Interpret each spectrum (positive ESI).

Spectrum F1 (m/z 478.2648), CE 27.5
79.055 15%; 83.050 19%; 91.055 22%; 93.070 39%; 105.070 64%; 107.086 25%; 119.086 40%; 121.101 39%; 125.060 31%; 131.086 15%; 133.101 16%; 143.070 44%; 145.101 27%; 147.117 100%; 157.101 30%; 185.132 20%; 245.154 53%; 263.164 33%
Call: Ion C22H40NO10+, likely [M+NH4]+ of C22H36O10; structure open. Confidence 0.98.
Assigned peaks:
245.154: C16H21O2+
185.132: C14H17+
157.101: C12H13+
147.117: C11H15+
145.101: C11H13+
143.070: C7H11O3+
133.101: C10H13+
131.086: C10H11+
125.060: C7H9O2+
121.101: C9H13+
119.086: C9H11+
107.086: C8H11+
105.070: C8H9+
93.070: C7H9+
91.055: C7H7+
83.050: C5H7O+
79.055: C6H7+

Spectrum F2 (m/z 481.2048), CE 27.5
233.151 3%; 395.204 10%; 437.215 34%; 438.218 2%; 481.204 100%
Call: Ion C22H34NaO10+, likely [M+Na]+ of C22H34O10; structure open. Confidence 0.94.
Assigned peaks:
481.204: C22H34NaO10+ (precursor)
437.215: C21H34NaO8+ (loss of CO2)
395.204: C19H32NaO7+ (loss of C3H2O3)
233.151: C13H22NaO2+

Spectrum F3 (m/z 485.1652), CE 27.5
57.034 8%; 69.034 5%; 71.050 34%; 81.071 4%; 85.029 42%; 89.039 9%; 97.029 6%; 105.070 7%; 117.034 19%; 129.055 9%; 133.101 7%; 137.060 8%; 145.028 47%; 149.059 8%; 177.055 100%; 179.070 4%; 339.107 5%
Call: Ion formula C22H29O12+; adduct and structure open. Confidence 0.99.
Assigned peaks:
339.107: C16H19O8+
179.070: C10H11O3+
177.055: C10H9O3+
149.059: C9H9O2+
145.028: C9H5O2+
137.060: C8H9O2+
133.101: C10H13+
129.055: C6H9O3+
117.034: C8H5O+
105.070: C8H9+
97.029: C5H5O2+
89.039: C7H5+
85.029: C4H5O2+
81.071: C6H9+
71.050: C4H7O+
69.034: C4H5O+
57.034: C3H5O+

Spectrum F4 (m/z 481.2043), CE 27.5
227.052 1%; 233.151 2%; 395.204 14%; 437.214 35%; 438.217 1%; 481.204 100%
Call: Ion C22H34NaO10+, likely [M+Na]+ of C22H34O10; structure open. Confidence 0.94.
Assigned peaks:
481.204: C22H34NaO10+ (precursor)
437.214: C21H34NaO8+ (loss of CO2)
395.204: C19H32NaO7+ (loss of C3H2O3)
233.151: C13H22NaO2+
227.052: C8H12NaO6+

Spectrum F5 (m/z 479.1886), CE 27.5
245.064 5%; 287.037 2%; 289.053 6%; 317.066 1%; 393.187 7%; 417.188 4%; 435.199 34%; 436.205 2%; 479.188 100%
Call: Ion C22H32NaO10+, likely [M+Na]+ of C22H32O10; structure open. Confidence 0.94.
Assigned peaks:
479.188: C22H32NaO10+ (precursor)
435.199: C21H32NaO8+ (loss of CO2)
417.188: C21H30NaO7+ (loss of CH2O3)
289.053: C9H14NaO9+
287.037: C9H12NaO9+
245.064: C8H14NaO7+
Chance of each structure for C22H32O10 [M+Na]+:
CC1=CC(=O)CC(C)(C)C1C=CC(C)OC1OC(COC(=O)CC(=O)O)C(O)C(O)C1O (in silico) 0.16
not listed 0.84

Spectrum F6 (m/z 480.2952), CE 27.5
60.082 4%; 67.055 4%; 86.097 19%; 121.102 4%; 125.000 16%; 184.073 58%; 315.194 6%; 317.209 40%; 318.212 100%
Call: No annotation.

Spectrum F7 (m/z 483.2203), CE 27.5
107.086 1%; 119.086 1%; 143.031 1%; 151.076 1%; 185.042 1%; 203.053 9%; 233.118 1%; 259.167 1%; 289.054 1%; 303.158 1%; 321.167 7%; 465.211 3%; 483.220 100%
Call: Ion C22H36NaO10+, likely [M+Na]+ of C22H36O10; structure open. Confidence 0.96.
Assigned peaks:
483.220: C22H36NaO10+ (precursor)
465.211: C22H34NaO9+ (loss of H2O)
321.167: C16H26NaO5+
303.158: C16H24NaO4+
289.054: C9H14NaO9+
259.167: C15H24NaO2+
233.118: C14H17O3+
203.053: C6H12NaO6+
185.042: C6H10NaO5+
151.076: C9H11O2+
143.031: C4H8NaO4+
119.086: C9H11+
107.086: C8H11+

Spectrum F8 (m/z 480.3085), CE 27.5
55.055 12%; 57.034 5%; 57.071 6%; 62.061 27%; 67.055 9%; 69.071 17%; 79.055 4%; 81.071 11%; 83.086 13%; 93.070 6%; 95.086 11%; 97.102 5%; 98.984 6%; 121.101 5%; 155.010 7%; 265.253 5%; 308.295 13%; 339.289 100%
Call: LPE 18:1, C23H46NO7P, [M+H]+; lysophosphatidylethanolamine by its class-specific fragments.
Assigned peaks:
339.289: C21H39O3+
308.295: C20H38NO+
265.253: C18H33O+
155.010: C3H8O5P+
121.101: C9H13+
98.984: H4O4P+
97.102: C7H13+
95.086: C7H11+
93.070: C7H9+
83.086: C6H11+
81.071: C6H9+
79.055: C6H7+
69.071: C5H9+
67.055: C5H7+
62.061: C2H8NO+
57.071: C4H9+
57.034: C3H5O+
55.055: C4H7+

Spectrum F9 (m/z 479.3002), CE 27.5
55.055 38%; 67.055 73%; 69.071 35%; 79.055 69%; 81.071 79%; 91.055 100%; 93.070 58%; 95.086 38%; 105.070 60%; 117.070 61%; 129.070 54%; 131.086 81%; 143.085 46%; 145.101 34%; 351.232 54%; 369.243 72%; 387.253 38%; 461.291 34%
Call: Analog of Gitoxigenin Diacetate (CC(=O)OC1CC2(OC(C)=O)C3CCC4CC(O)CCC4(C)C3CCC2(C)C1C1=CC(=O)OC1); mass difference +4.0313, +H4. So [M+H]+ of C27H42O7. The formula is firmer than the structure.
Assigned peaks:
145.101: C11H13+
143.085: C11H11+
131.086: C10H11+
129.070: C10H9+
117.070: C9H9+
105.070: C8H9+
95.086: C7H11+
93.070: C7H9+
91.055: C7H7+
81.071: C6H9+
79.055: C6H7+
69.071: C5H9+
67.055: C5H7+
55.055: C4H7+

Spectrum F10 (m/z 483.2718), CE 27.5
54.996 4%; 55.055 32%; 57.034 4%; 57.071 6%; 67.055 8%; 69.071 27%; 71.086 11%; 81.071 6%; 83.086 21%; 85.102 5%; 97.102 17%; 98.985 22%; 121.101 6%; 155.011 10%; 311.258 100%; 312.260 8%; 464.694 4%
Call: Ion C22H44O9P+, likely [M+H]+ of C22H43O9P; structure open. Likely class: Glycerophospholipids. Confidence 0.96.
Assigned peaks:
311.258: C19H35O3+
155.011: C3H8O5P+
121.101: C9H13+
98.985: H4O4P+
97.102: C7H13+
85.102: C6H13+
83.086: C6H11+
81.071: C6H9+
71.086: C5H11+
69.071: C5H9+
67.055: C5H7+
57.071: C4H9+
57.034: C3H5O+
55.055: C4H7+

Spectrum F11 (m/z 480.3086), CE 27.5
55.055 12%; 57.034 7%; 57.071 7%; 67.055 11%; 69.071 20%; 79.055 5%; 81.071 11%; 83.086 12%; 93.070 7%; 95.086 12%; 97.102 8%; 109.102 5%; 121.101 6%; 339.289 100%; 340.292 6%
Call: LPE 18:1, C23H46NO7P, [M+H]+; lysophosphatidylethanolamine by its class-specific fragments. The chain is known only by its carbons and double bonds.
Assigned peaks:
339.289: C21H39O3+
121.101: C9H13+
109.102: C8H13+
97.102: C7H13+
95.086: C7H11+
93.070: C7H9+
83.086: C6H11+
81.071: C6H9+
79.055: C6H7+
69.071: C5H9+
67.055: C5H7+
57.071: C4H9+
57.034: C3H5O+
55.055: C4H7+

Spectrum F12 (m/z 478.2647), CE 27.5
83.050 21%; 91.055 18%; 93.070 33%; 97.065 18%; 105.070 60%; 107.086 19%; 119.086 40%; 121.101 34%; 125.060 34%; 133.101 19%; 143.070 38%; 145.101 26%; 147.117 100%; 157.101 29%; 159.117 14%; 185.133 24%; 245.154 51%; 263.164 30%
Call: Ion C22H40NO10+, likely [M+NH4]+ of C22H36O10; structure open. Confidence 0.98.
Assigned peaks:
245.154: C16H21O2+
185.133: C14H17+
159.117: C12H15+
157.101: C12H13+
147.117: C11H15+
145.101: C11H13+
143.070: C7H11O3+
133.101: C10H13+
125.060: C7H9O2+
121.101: C9H13+
119.086: C9H11+
107.086: C8H11+
105.070: C8H9+
97.065: C6H9O+
93.070: C7H9+
91.055: C7H7+
83.050: C5H7O+

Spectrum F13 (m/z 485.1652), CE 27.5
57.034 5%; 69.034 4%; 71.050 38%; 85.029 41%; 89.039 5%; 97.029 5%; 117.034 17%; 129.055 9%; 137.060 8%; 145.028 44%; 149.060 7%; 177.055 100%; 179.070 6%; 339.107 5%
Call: Ion formula C22H29O12+; adduct and structure open. Confidence 0.99.
Assigned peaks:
339.107: C16H19O8+
179.070: C10H11O3+
177.055: C10H9O3+
149.060: C9H9O2+
145.028: C9H5O2+
137.060: C8H9O2+
129.055: C6H9O3+
117.034: C8H5O+
97.029: C5H5O2+
89.039: C7H5+
85.029: C4H5O2+
71.050: C4H7O+
69.034: C4H5O+
57.034: C3H5O+

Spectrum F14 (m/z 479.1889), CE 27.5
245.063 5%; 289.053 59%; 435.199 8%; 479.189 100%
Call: Ion C22H32NaO10+, likely [M+Na]+ of C22H32O10; structure open. Confidence 0.98.
Assigned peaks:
479.189: C22H32NaO10+ (precursor)
435.199: C21H32NaO8+ (loss of CO2)
289.053: C9H14NaO9+
245.063: C8H14NaO7+
Chance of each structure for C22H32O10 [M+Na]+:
CC1=CC(=O)CC(C)(C)C1C=CC(C)OC1OC(COC(=O)CC(=O)O)C(O)C(O)C1O (in silico) 0.16
CC(=O)C=CC1C(C)=CC(OC2OC(COC(=O)CC(=O)O)C(O)C(O)C2O)CC1(C)C (in silico) 0.03
not listed 0.81

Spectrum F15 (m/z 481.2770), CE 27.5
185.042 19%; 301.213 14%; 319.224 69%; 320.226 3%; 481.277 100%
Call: Ion C24H42NaO8+, likely [M+Na]+ of C24H42O8; structure open. Likely class: Fatty Acyls. Confidence 0.97.
Assigned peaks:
481.277: C24H42NaO8+ (precursor)
319.224: C18H32NaO3+
301.213: C18H30NaO2+
185.042: C6H10NaO5+

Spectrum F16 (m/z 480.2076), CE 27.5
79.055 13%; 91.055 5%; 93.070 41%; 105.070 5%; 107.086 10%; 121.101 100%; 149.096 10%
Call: Tentative composition C20H34NO12+. Confidence 0.76.
Assigned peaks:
149.096: C10H13O+
121.101: C9H13+
107.086: C8H11+
105.070: C8H9+
93.070: C7H9+
91.055: C7H7+
79.055: C6H7+

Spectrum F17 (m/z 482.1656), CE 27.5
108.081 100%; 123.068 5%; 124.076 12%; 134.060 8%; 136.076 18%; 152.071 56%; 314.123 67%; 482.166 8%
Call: Formula only (level 4): ion C22H28NO11+; adduct uncertain.
Assigned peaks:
482.166: C22H28NO11+ (precursor)
314.123: C14H20NO7+
152.071: C8H10NO2+

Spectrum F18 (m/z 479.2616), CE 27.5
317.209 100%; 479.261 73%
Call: Ion C24H40NaO8+, likely [M+Na]+ of C24H40O8; structure open. Confidence 0.99.
Assigned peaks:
479.261: C24H40NaO8+ (precursor)
317.209: C18H30NaO3+

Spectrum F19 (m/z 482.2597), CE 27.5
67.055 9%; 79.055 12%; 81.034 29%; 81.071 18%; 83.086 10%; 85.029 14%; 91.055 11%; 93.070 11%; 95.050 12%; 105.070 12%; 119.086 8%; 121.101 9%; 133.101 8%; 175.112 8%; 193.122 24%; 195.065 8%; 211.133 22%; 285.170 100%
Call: Ion C21H40NO11+, likely [M+NH4]+ of C21H36O11; structure open. Confidence 0.96.
Assigned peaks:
285.170: C15H25O5+
211.133: C12H19O3+
195.065: C10H11O4+
193.122: C12H17O2+
175.112: C12H15O+
133.101: C10H13+
121.101: C9H13+
119.086: C9H11+
105.070: C8H9+
95.050: C6H7O+
93.070: C7H9+
91.055: C7H7+
85.029: C4H5O2+
83.086: C6H11+
81.071: C6H9+
81.034: C5H5O+
79.055: C6H7+
67.055: C5H7+

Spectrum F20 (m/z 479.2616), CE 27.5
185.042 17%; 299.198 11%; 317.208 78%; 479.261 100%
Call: Ion C24H40NaO8+, likely [M+Na]+ of C24H40O8; structure open. Confidence 0.99.
Assigned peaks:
479.261: C24H40NaO8+ (precursor)
317.208: C18H30NaO3+
299.198: C18H28NaO2+
185.042: C6H10NaO5+

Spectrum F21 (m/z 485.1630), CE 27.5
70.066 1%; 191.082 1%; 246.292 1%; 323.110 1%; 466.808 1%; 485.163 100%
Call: No confident match or formula.

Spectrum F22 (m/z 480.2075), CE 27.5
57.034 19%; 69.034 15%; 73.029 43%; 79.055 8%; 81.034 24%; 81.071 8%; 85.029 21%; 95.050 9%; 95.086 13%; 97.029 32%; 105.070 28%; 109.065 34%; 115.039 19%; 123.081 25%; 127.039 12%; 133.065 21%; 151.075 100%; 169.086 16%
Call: Ion C20H34NO12+, likely [M+NH4]+ of C20H30O12; structure open. Confidence 0.99.
Assigned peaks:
169.086: C9H13O3+
151.075: C9H11O2+
133.065: C9H9O+
127.039: C6H7O3+
123.081: C8H11O+
115.039: C5H7O3+
109.065: C7H9O+
105.070: C8H9+
97.029: C5H5O2+
95.086: C7H11+
95.050: C6H7O+
85.029: C4H5O2+
81.071: C6H9+
81.034: C5H5O+
79.055: C6H7+
73.029: C3H5O2+
69.034: C4H5O+
57.034: C3H5O+

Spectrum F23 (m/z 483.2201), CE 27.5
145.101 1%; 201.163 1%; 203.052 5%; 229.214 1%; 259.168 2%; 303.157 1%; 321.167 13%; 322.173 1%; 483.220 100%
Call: Ion C22H36NaO10+, likely [M+Na]+ of C22H36O10; structure open. Confidence 0.95.
Assigned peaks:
483.220: C22H36NaO10+ (precursor)
321.167: C16H26NaO5+
303.157: C16H24NaO4+
259.168: C15H24NaO2+
203.052: C6H12NaO6+
145.101: C11H13+

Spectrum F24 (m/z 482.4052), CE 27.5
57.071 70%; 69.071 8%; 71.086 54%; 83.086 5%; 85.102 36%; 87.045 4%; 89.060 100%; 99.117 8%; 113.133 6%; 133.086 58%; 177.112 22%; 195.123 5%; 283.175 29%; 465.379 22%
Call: Ion C25H56NO7+, likely [M+NH4]+ of C25H52O7; structure open. Likely class: Organooxygen compounds. Confidence 0.92.
Assigned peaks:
465.379: C25H53O7+ (loss of NH3)
283.175: C12H27O7+
195.123: C8H19O5+
113.133: C8H17+
99.117: C7H15+
87.045: C4H7O2+
85.102: C6H13+
83.086: C6H11+
71.086: C5H11+
69.071: C5H9+
57.071: C4H9+
Chance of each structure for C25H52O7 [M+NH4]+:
CCCCCCCCCCCCCOCCOCCOCCOCCOCCOCCO 0.30
CC(C)CCCCCCCCCCOCCOCCOCCOCCOCCOCCO 0.10
not listed 0.60

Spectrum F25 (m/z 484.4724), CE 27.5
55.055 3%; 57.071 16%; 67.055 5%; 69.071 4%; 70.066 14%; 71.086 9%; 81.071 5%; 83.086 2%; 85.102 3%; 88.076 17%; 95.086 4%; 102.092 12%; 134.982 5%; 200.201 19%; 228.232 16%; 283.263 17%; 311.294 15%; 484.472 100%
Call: Ion formula C30H62NO3+; adduct and structure open. Confidence 0.97.
Assigned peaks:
484.472: C30H62NO3+ (precursor)
283.263: C18H35O2+
228.232: C14H30NO+
200.201: C12H26NO+
95.086: C7H11+
85.102: C6H13+
83.086: C6H11+
81.071: C6H9+
71.086: C5H11+
69.071: C5H9+
67.055: C5H7+
57.071: C4H9+
55.055: C4H7+

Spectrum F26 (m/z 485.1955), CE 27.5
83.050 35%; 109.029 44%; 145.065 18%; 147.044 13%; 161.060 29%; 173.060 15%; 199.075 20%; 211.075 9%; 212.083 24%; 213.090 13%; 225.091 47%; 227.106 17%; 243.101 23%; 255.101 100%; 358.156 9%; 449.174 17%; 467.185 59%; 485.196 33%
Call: Ion formula C30H29O6+; adduct and structure open. Confidence 0.98.
Assigned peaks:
485.196: C30H29O6+ (precursor)
467.185: C30H27O5+ (loss of H2O)
449.174: C30H25O4+ (loss of 2 H2O)
255.101: C16H15O3+
243.101: C15H15O3+
227.106: C15H15O2+
225.091: C15H13O2+
213.090: C14H13O2+
212.083: C14H12O2+•
211.075: C14H11O2+
199.075: C13H11O2+
173.060: C11H9O2+
161.060: C10H9O2+
147.044: C9H7O2+
145.065: C10H9O+
109.029: C6H5O2+
83.050: C5H7O+

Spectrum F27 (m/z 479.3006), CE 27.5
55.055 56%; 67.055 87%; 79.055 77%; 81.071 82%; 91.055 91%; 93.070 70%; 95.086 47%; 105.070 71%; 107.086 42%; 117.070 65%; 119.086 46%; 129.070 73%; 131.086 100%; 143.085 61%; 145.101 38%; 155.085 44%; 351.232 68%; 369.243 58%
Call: Ion formula C27H43O7+; adduct and structure open. Confidence 0.98.
Assigned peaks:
369.243: C24H33O3+
351.232: C24H31O2+
155.085: C12H11+
145.101: C11H13+
143.085: C11H11+
131.086: C10H11+
129.070: C10H9+
119.086: C9H11+
117.070: C9H9+
107.086: C8H11+
105.070: C8H9+
95.086: C7H11+
93.070: C7H9+
91.055: C7H7+
81.071: C6H9+
79.055: C6H7+
67.055: C5H7+
55.055: C4H7+

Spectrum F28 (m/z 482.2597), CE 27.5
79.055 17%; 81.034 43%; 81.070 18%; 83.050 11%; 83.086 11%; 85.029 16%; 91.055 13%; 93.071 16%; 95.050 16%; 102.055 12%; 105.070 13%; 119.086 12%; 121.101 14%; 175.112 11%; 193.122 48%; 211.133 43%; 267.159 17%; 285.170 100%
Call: Ion C21H40NO11+, likely [M+NH4]+ of C21H36O11; structure open. Confidence 0.95.
Assigned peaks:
285.170: C15H25O5+
211.133: C12H19O3+
193.122: C12H17O2+
175.112: C12H15O+
121.101: C9H13+
119.086: C9H11+
105.070: C8H9+
95.050: C6H7O+
93.071: C7H9+
91.055: C7H7+
85.029: C4H5O2+
83.086: C6H11+
83.050: C5H7O+
81.070: C6H9+
81.034: C5H5O+
79.055: C6H7+

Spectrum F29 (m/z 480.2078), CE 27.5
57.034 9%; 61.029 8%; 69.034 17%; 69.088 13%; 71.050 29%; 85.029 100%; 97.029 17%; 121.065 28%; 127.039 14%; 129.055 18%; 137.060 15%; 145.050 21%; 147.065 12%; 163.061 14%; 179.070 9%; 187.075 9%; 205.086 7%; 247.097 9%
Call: Formula C20H30O12, ion [M+NH4]+. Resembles Verbasoside (CC1OC(OC2C(O)C(CO)OC(OCCc3ccc(O)c(O)c3)C2O)C(O)C(O)C1O) but not peak for peak; possibly an isomer. Class: Organic oxygen compounds / Organooxygen compounds.
Assigned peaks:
247.097: C14H15O4+
179.070: C10H11O3+
147.065: C6H11O4+
145.050: C6H9O4+
137.060: C8H9O2+
129.055: C6H9O3+
127.039: C6H7O3+
97.029: C5H5O2+
85.029: C4H5O2+
71.050: C4H7O+
69.034: C4H5O+

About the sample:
Study organism: Leonurus japonicus
Acquired on: Q Exactive
Dataset: Reference metabolome of Leonurus japonicus, several tissues, redundant spectra removed
